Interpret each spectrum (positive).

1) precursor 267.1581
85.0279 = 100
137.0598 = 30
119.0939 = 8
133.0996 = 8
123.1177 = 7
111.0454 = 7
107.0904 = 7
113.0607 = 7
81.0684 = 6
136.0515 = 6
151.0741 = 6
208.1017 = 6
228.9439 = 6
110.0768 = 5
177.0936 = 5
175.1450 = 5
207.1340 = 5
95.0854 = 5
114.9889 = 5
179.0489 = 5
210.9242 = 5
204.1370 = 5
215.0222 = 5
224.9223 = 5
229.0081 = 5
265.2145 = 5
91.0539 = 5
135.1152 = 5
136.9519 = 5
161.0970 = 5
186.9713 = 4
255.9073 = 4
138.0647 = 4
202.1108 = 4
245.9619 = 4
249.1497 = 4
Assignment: Composition C15H23O4+; not identified further. Eluted at 467 s.
Peak assignments: 249.1497 C15H21O3+ (loss of H2O); 161.0970 C11H13O+; 137.0598 C8H9O2+; 123.1177 C9H15+; 95.0854 C7H11+; 91.0539 C7H7+; 85.0279 C4H5O2+

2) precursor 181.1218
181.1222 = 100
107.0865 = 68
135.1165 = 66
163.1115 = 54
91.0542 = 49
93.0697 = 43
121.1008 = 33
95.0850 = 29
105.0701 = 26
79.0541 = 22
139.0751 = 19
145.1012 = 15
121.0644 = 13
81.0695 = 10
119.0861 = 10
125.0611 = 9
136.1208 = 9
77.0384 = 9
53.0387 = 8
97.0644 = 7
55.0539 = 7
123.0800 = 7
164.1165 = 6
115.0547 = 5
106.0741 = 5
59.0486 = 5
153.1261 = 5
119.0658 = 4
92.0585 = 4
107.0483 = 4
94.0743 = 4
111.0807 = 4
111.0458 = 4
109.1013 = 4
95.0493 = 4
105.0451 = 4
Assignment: [M+H]+ of Dihydroactinidiolide (C11H16O2); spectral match. CC1(C)CCCC2(C)OC(=O)C=C12. Belongs to Benzofurans. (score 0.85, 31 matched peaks). Eluted at 478 s.
Peak assignments: 181.1222 precursor; 163.1115 C11H15O+ (loss of H2O); 145.1012 C11H13+ (loss of 2 H2O); 139.0751 C8H11O2+ (loss of C3H6); 135.1165 C10H15+ (loss of CH2O2); 123.0800 C8H11O+ (loss of C3H6O); 121.1008 C9H13+ (loss of C2H4O2); 121.0644 C8H9O+ (loss of C3H8O); 119.0861 C9H11+ (loss of C2H6O2); 109.1013 C8H13+ (loss of C3H4O2); 107.0865 C8H11+ (loss of C3H6O2); 107.0483 C7H7O+ (loss of C4H10O); 105.0701 C8H9+ (loss of C3H8O2); 97.0644 C6H9O+ (loss of C5H8O); 95.0850 C7H11+ (loss of C4H6O2); 95.0493 C6H7O+ (loss of C5H10O); 93.0697 C7H9+ (loss of C4H8O2); 91.0542 C7H7+ (loss of C4H10O2); 81.0695 C6H9+; 79.0541 C6H7+; 77.0384 C6H5+; 59.0486 C3H7O+; 55.0539 C4H7+; 53.0387 C4H5+

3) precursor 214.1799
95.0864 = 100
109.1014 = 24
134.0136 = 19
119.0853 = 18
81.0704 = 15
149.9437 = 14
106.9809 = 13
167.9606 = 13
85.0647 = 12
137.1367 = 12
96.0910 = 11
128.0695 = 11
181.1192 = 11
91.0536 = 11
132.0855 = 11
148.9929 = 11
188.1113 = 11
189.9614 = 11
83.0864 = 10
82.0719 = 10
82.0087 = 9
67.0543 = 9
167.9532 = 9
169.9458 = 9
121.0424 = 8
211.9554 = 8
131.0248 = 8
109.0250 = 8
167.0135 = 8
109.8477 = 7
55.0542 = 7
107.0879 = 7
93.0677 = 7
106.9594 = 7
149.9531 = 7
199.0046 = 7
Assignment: Composition C12H24NO2+; not identified further. Eluted at 470 s.
Peak assignments: 119.0853 C9H11+ (loss of C3H13NO2); 109.1014 C8H13+; 95.0864 C7H11+; 91.0536 C7H7+; 85.0647 C5H9O+; 83.0864 C6H11+; 81.0704 C6H9+; 67.0543 C5H7+; 55.0542 C4H7+

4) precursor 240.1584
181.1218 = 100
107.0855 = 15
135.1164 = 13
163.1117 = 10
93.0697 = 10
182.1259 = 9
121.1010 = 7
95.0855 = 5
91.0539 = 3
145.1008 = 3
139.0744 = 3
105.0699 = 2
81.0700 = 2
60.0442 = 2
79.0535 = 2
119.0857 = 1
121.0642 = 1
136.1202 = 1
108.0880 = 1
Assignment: Composition C13H22NO3+; not identified further. Eluted at 479 s.
Peak assignments: 181.1218 C11H17O2+ (loss of C2H5NO); 163.1117 C11H15O+ (loss of C2H7NO2); 135.1164 C10H15+; 121.1010 C9H13+; 107.0855 C8H11+; 95.0855 C7H11+; 93.0697 C7H9+

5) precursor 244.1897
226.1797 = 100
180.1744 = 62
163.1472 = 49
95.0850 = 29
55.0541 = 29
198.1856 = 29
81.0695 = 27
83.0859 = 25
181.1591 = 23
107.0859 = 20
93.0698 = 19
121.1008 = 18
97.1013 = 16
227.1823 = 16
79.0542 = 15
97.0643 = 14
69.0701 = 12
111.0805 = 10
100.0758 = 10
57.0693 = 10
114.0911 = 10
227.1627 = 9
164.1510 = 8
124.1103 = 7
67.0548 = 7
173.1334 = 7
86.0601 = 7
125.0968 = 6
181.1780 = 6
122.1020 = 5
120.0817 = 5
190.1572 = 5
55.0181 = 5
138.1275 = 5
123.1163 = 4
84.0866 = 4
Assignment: Composition C13H26NO3+; not identified further. Likely class: Fatty Acyls. Eluted at 467 s.
Peak assignments: 226.1797 C13H24NO2+ (loss of H2O); 198.1856 C12H24NO+ (loss of CH2O2); 181.1591 C12H21O+ (loss of CH5NO2); 180.1744 C12H22N+ (loss of CH2O2 + H2O); 173.1334 C13H17+ (loss of H9NO3); 163.1472 C12H19+ (loss of CH7NO3); 138.1275 C9H16N+; 125.0968 C8H13O+; 123.1163 C9H15+; 121.1008 C9H13+; 120.0817 C8H10N+; 114.0911 C6H12NO+; 111.0805 C7H11O+; 107.0859 C8H11+; 100.0758 C5H10NO+; 97.1013 C7H13+; 97.0643 C6H9O+; 95.0850 C7H11+; 93.0698 C7H9+; 86.0601 C4H8NO+; 83.0859 C6H11+; 81.0695 C6H9+; 79.0542 C6H7+; 69.0701 C5H9+; 67.0548 C5H7+; 57.0693 C4H9+; 55.0541 C4H7+; 55.0181 C3H3O+

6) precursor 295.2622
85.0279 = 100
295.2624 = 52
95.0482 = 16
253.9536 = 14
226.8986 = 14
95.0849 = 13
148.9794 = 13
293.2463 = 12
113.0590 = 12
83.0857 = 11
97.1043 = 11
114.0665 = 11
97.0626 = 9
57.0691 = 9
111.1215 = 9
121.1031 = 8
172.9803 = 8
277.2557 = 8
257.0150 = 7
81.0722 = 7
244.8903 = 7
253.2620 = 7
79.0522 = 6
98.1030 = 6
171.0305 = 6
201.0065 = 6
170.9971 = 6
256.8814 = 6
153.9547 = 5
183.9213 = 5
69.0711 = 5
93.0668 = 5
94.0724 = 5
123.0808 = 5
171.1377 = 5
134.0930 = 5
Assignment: Composition C19H35O2+; not identified further. Eluted at 82 s.
Peak assignments: 295.2624 precursor; 171.1377 C10H19O2+; 123.0808 C8H11O+; 113.0590 C6H9O2+; 95.0849 C7H11+; 95.0482 C6H7O+; 85.0279 C4H5O2+; 83.0857 C6H11+; 57.0691 C4H9+

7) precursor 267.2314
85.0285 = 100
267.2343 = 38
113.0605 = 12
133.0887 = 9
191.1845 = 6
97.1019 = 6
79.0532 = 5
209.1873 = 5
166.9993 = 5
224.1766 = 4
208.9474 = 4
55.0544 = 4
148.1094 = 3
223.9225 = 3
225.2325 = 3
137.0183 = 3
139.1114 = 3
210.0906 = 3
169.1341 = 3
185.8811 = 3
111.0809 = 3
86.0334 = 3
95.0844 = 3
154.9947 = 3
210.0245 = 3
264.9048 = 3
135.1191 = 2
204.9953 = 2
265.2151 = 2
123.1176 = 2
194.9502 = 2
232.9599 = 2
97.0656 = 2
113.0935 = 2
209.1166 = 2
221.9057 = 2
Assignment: Composition C17H31O2+; not identified further. Likely class: Fatty Acyls. Eluted at 283 s.
Peak assignments: 267.2343 precursor; 113.0605 C6H9O2+; 97.1019 C7H13+; 85.0285 C4H5O2+; 79.0532 C6H7+

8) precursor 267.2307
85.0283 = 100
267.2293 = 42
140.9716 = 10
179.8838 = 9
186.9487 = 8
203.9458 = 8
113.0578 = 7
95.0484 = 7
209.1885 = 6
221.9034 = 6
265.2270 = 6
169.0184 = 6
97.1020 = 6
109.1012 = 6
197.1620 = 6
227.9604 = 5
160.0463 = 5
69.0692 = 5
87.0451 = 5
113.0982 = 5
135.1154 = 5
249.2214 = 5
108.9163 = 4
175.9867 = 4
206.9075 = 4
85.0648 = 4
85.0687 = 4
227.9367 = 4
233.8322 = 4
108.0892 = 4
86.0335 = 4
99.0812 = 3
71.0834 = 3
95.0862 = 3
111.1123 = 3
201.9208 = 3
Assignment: Composition C17H31O2+; not identified further. Eluted at 24 s.
Peak assignments: 249.2214 C17H29O+ (loss of H2O); 109.1012 C8H13+; 97.1020 C7H13+; 95.0484 C6H7O+; 85.0648 C5H9O+; 85.0283 C4H5O2+; 69.0692 C5H9+
Chance of each structure for C17H30O2 [M+H]+: Hydroprene, CCOC(=O)C=C(C)C=CCC(C)CCCC(C)C: 32%; tridecyl but-3-ynoate, C#CCC(=O)OCCCCCCCCCCCCC: 3%; none of these: 65%

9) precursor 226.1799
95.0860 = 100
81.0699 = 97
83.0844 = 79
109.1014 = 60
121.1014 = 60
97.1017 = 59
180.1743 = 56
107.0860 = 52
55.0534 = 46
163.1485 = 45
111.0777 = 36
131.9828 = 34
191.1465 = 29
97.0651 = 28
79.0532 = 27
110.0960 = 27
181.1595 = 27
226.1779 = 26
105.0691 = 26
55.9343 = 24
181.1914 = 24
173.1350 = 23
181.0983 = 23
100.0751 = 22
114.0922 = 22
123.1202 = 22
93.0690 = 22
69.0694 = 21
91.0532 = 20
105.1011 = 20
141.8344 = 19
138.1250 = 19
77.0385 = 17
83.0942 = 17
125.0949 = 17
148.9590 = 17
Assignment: Composition C13H24NO2+; not identified further. Possibly an in-source product of scan 5. Eluted at 468 s.
Peak assignments: 226.1779 precursor; 181.1595 C12H21O+ (loss of CH3NO); 180.1743 C12H22N+ (loss of CH2O2); 163.1485 C12H19+ (loss of CH5NO2); 121.1014 C9H13+; 109.1014 C8H13+; 107.0860 C8H11+; 105.0691 C8H9+; 97.1017 C7H13+; 97.0651 C6H9O+; 95.0860 C7H11+; 93.0690 C7H9+; 81.0699 C6H9+; 77.0385 C6H5+; 69.0694 C5H9+; 55.0534 C4H7+

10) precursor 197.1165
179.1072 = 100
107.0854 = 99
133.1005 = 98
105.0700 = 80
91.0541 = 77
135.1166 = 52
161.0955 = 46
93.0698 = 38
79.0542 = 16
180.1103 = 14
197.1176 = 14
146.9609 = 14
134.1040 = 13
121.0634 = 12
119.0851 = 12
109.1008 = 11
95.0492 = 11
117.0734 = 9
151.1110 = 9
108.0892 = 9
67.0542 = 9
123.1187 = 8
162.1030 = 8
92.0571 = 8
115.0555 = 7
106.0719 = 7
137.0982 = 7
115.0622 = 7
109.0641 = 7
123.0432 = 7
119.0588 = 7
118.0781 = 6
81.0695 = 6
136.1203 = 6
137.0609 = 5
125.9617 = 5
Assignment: Level 2: Loliolide | C11H16O3 | [M+H]+ | O1C(=O)C=C2C(C)(C)CC(O)CC12C. Compound class: Benzofurans. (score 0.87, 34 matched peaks). Eluted at 356 s.
Peak assignments: 197.1176 precursor; 179.1072 C11H15O2+ (loss of H2O); 161.0955 C11H13O+ (loss of 2 H2O); 151.1110 C10H15O+ (loss of CH2O2); 135.1166 C10H15+ (loss of CH2O3); 133.1005 C10H13+ (loss of CH2O2 + H2O); 123.0432 C7H7O2+ (loss of C4H10O); 119.0851 C9H11+ (loss of C2H6O3); 109.1008 C8H13+ (loss of C3H4O3); 109.0641 C7H9O+ (loss of C4H8O2); 107.0854 C8H11+ (loss of C3H6O3); 105.0700 C8H9+ (loss of C3H8O3); 95.0492 C6H7O+; 93.0698 C7H9+; 91.0541 C7H7+; 81.0695 C6H9+; 79.0542 C6H7+

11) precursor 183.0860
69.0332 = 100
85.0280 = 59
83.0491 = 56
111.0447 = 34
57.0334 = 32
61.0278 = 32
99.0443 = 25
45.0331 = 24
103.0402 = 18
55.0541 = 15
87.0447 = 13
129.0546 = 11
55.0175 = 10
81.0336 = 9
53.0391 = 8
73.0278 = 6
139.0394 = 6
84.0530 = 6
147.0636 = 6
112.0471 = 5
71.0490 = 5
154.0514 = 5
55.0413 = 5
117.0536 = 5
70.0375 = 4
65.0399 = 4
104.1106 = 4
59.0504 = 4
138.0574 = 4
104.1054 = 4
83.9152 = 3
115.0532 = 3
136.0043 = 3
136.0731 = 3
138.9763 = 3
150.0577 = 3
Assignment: [M+H]+ of C6H14O6. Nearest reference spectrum Mannitol, OCC(O)C(O)C(O)C(O)CO; the fit is partial, so an isomer is as likely. Compound class: Organooxygen compounds. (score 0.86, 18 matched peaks). Eluted at 48 s.
Peak assignments: 129.0546 C6H9O3+ (loss of 3 H2O); 117.0536 C5H9O3+ (loss of CH6O3); 111.0447 C6H7O2+ (loss of H8O4); 99.0443 C5H7O2+ (loss of CH8O4); 87.0447 C4H7O2+ (loss of C2H8O4); 85.0280 C4H5O2+ (loss of C2H10O4); 83.0491 C5H7O+; 81.0336 C5H5O+; 73.0278 C3H5O2+; 71.0490 C4H7O+; 69.0332 C4H5O+; 61.0278 C2H5O2+; 57.0334 C3H5O+; 55.0541 C4H7+; 55.0175 C3H3O+; 53.0391 C4H5+

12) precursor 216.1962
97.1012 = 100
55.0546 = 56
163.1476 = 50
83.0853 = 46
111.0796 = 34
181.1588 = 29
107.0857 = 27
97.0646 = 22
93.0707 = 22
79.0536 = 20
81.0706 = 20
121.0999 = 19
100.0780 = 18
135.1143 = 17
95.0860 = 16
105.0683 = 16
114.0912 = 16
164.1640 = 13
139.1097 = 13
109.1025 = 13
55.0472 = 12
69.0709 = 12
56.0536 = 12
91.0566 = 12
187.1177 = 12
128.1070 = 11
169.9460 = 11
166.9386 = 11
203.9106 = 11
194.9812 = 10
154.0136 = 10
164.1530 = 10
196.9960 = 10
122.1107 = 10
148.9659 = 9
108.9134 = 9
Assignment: Likely formula C12H22O2 ([M+NH4]+, ion C12H26NO2+). Eluted at 452 s.
Peak assignments: 181.1588 C12H21O+ (loss of H2O + NH3); 163.1476 C12H19+ (loss of 2 H2O + NH3); 111.0796 C7H11O+; 107.0857 C8H11+; 97.1012 C7H13+; 97.0646 C6H9O+; 95.0860 C7H11+; 93.0707 C7H9+; 83.0853 C6H11+; 81.0706 C6H9+; 79.0536 C6H7+; 55.0546 C4H7+

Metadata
Sample origin: Dictyotales
Mass spectrometer: UHPLC-ESI-MS qTof
Preparation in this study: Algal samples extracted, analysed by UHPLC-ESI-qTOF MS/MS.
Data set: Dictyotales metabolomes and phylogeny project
